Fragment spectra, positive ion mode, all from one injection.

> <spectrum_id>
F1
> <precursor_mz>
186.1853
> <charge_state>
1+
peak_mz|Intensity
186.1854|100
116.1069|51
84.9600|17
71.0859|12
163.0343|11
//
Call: Likely formula C11H23NO ([M+H]+, ion C11H24NO+). Observed at 5.6 min.
Structure candidates for C11H23NO [M+H]+, most likely first: CCC(C)CNC(=O)C(C)C(C)C (in silico): 0.12 | N-[(2S)-2-methylbutyl]hexanamide, CCCCCC(=O)NCC(C)CC: 0.08 | 3-methyl-N-(2-methylbutyl)pentanamide, CCC(C)CNC(=O)CC(C)CC: 0.08 | N-pentylhexanamide, CCCCCNC(=O)CCCCC: 0.07 | other: 0.65
Assigned peaks: 186.1854 precursor | 116.1069 C6H14NO+ (C5H10 lost) | 71.0859 C5H11+

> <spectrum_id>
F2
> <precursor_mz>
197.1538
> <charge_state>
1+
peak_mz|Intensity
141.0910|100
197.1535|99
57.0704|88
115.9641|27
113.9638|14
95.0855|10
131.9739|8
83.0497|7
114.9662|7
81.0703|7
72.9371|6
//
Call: Likely formula C12H20O2 ([M+H]+, ion C12H21O2+). Observed at 5.7 min.
Structure candidates for C12H20O2 [M+H]+, most likely first: 2-tert-butyl-5,5-dimethylcyclohexane-1,3-dione, CC1(C)CC(=O)C(C(C)(C)C)C(=O)C1: 0.44 | 5,5-dimethyl-3-(2-methylpropoxy)cyclohex-2-en-1-one, CC(C)COC1=CC(=O)CC(C)(C)C1: 0.06 | other: 0.50
Assigned peaks: 197.1535 precursor | 141.0910 C8H13O2+ (C4H8 lost) | 95.0855 C7H11+ | 83.0497 C5H7O+ | 81.0703 C6H9+ | 57.0704 C4H9+

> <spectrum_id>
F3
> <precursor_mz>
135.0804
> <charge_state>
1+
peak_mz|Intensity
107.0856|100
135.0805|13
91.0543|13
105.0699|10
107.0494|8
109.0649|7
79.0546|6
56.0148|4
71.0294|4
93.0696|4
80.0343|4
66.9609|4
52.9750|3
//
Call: The ion is C9H11O+. Likely class: Benzene and substituted derivatives. Observed at 5.8 min.
Assigned peaks: 135.0805 precursor | 109.0649 C7H9O+ (C2H2 lost) | 107.0856 C8H11+ (CO lost) | 107.0494 C7H7O+ (C2H4 lost) | 105.0699 C8H9+ (CH2O lost) | 93.0696 C7H9+ (C2H2O lost) | 91.0543 C7H7+ (C2H4O lost) | 79.0546 C6H7+ (C3H4O lost)

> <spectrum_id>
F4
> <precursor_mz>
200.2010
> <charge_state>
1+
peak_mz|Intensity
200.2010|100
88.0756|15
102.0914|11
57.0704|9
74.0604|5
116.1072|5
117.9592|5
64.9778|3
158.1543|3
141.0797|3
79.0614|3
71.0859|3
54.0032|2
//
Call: Likely formula C12H25NO ([M+H]+, ion C12H26NO+). Likely class: Fatty Acyls. Observed at 6.0 min.
Structure candidates for C12H25NO [M+H]+, most likely first: Dodecanamide, CCCCCCCCCCCC(N)=O: 0.38 | N,N-Dimethyldecanamide, CCCCCCCCCC(=O)N(C)C: 0.06 | other: 0.56
Assigned peaks: 200.2010 precursor | 158.1543 C9H20NO+ (C3H6 lost) | 116.1072 C6H14NO+ (C6H12 lost) | 102.0914 C5H12NO+ (C7H14 lost) | 88.0756 C4H10NO+ | 74.0604 C3H8NO+ | 71.0859 C5H11+ | 57.0704 C4H9+

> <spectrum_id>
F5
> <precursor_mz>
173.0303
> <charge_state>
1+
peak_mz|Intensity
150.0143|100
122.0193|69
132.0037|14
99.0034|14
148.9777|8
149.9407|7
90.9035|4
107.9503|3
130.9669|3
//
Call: Unknown. Observed at 6.0 min.

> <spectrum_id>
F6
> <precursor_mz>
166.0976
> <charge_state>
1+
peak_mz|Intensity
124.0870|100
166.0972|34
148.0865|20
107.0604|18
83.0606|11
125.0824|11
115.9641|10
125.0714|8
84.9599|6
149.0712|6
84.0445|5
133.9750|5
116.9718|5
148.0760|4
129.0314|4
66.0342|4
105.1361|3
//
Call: Likely formula C8H11N3O ([M+H]+, ion C8H12N3O+). Observed at 8.9 min.
Assigned peaks: 166.0972 precursor | 149.0712 C8H9N2O+ (NH3 lost) | 148.0865 C8H10N3+ (H2O lost) | 125.0714 C6H9N2O+ (C2H3N lost) | 124.0870 C6H10N3+ (C2H2O lost) | 107.0604 C6H7N2+ (C2H5NO lost) | 84.0445 C4H6NO+ (C4H6N2 lost) | 83.0606 C4H7N2+ (C4H5NO lost)

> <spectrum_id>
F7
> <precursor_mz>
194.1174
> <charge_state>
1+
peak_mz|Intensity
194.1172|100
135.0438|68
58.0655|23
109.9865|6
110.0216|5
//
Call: Likely formula C11H15NO2 ([M+H]+, ion C11H16NO2+). Observed at 9.2 min.
Structure candidates for C11H15NO2 [M+H]+, most likely first: 1,3-Benzodioxolylbutanamine, CCC(N)Cc1ccc2c(c1)OCO2: 0.26 | 3-[[ethyl(methyl)amino]methyl]benzoic acid, CCN(C)Cc1cccc(C(=O)O)c1: 0.05 | CNC(C)Cc1cccc(C(=O)O)c1 (in silico): 0.03 | other: 0.66
Assigned peaks: 194.1172 precursor | 135.0438 C8H7O2+ (C3H9N lost) | 58.0655 C3H8N+

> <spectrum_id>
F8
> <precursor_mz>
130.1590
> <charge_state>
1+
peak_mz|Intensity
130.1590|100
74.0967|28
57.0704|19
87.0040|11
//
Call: The ion is C8H20N+. Likely class: Organonitrogen compounds. Observed at 9.5 min.
Assigned peaks: 130.1590 precursor | 74.0967 C4H12N+ (C4H8 lost) | 57.0704 C4H9+ (C4H11N lost)

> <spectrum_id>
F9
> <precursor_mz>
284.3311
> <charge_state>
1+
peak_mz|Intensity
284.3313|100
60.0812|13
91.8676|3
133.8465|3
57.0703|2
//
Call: The ion is C19H42N+. Likely class: Organonitrogen compounds. Observed at 9.6 min.
Assigned peaks: 284.3313 precursor | 60.0812 C3H10N+ | 57.0703 C4H9+

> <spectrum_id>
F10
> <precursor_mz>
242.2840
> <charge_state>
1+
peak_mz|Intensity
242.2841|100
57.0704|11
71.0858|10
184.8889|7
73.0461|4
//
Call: The ion is C16H36N+. Likely class: Organonitrogen compounds. Observed at 11.8 min.
Assigned peaks: 242.2841 precursor | 71.0858 C5H11+ | 57.0704 C4H9+

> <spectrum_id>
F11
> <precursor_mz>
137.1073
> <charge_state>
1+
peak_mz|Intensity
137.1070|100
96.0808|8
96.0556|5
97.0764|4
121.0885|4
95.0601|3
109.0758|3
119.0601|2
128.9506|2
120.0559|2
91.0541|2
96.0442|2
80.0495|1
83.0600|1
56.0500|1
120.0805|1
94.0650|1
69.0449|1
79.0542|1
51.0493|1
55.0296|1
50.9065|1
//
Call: The ion is C8H13N2+. Observed at 11.8 min.
Assigned peaks: 137.1070 precursor | 121.0885 C8H11N+• | 120.0805 C8H10N+ (NH3 lost) | 109.0758 C6H9N2+ (C2H4 lost) | 97.0764 C5H9N2+ (C3H4 lost) | 96.0808 C6H10N+ (C2H3N lost) | 95.0601 C5H7N2+ (C3H6 lost) | 94.0650 C6H8N+ (C2H5N lost) | 91.0541 C7H7+ (CH6N2 lost) | 83.0600 C4H7N2+ (C4H6 lost) | 80.0495 C5H6N+ (C3H7N lost) | 79.0542 C6H7+ (C2H6N2 lost) | 69.0449 C3H5N2+ (C5H8 lost) | 56.0500 C3H6N+ (C5H7N lost) | 55.0296 C2H3N2+ (C6H10 lost)

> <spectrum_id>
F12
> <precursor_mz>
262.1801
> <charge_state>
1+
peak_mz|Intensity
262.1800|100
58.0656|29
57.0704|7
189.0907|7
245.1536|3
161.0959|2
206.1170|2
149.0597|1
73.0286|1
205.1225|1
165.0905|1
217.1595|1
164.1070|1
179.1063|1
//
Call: The ion is C16H24NO2+. Observed at 11.8 min.
Assigned peaks: 262.1800 precursor | 245.1536 C16H21O2+ (NH3 lost) | 206.1170 C12H16NO2+ (C4H8 lost) | 205.1225 C13H17O2+ (C3H7N lost) | 189.0907 C12H13O2+ (C4H11N lost) | 161.0959 C11H13O+ | 149.0597 C9H9O2+ | 73.0286 C3H5O2+ | 58.0656 C3H8N+ | 57.0704 C4H9+

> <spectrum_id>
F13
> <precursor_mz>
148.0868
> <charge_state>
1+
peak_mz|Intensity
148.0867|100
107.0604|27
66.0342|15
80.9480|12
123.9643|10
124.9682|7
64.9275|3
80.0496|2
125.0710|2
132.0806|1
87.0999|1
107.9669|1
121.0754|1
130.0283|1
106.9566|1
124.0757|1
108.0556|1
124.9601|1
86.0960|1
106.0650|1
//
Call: The ion is C8H10N3+. Observed at 11.8 min.
Assigned peaks: 148.0867 precursor | 121.0754 C7H9N2+ (HCN lost) | 107.0604 C6H7N2+ (C2H3N lost) | 80.0496 C5H6N+ (C3H4N2 lost) | 66.0342 C4H4N+ (C4H6N2 lost)

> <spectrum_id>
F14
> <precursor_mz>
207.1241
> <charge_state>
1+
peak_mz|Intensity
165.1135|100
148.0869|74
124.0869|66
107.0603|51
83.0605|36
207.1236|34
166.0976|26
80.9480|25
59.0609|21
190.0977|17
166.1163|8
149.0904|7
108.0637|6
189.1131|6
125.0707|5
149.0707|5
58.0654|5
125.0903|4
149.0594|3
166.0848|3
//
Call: The ion is C10H15N4O+. Observed at 11.8 min.
Assigned peaks: 207.1236 precursor | 190.0977 C10H12N3O+ (NH3 lost) | 189.1131 C10H13N4+ (H2O lost) | 166.0976 C8H12N3O+ (C2H3N lost) | 165.1135 C8H13N4+ (C2H2O lost) | 149.0707 C8H9N2O+ (C2H6N2 lost) | 148.0869 C8H10N3+ (C2H5NO lost) | 125.0707 C6H9N2O+ (C4H6N2 lost) | 124.0869 C6H10N3+ (C4H5NO lost) | 107.0603 C6H7N2+ | 83.0605 C4H7N2+ | 59.0609 C2H7N2+ | 58.0654 C3H8N+

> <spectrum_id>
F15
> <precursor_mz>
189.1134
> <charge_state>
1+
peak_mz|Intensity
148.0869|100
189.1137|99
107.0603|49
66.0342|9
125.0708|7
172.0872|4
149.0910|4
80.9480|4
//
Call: The ion is C10H13N4+. Observed at 11.9 min.
Assigned peaks: 189.1137 precursor | 172.0872 C10H10N3+ (NH3 lost) | 148.0869 C8H10N3+ (C2H3N lost) | 107.0603 C6H7N2+ (C4H6N2 lost) | 66.0342 C4H4N+

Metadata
MS platform: Q Exactive
Preparation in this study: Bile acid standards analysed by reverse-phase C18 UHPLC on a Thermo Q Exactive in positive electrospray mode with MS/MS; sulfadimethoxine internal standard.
Run type: standard
Method: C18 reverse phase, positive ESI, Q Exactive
Study: ONR Primary Bile acids
Repository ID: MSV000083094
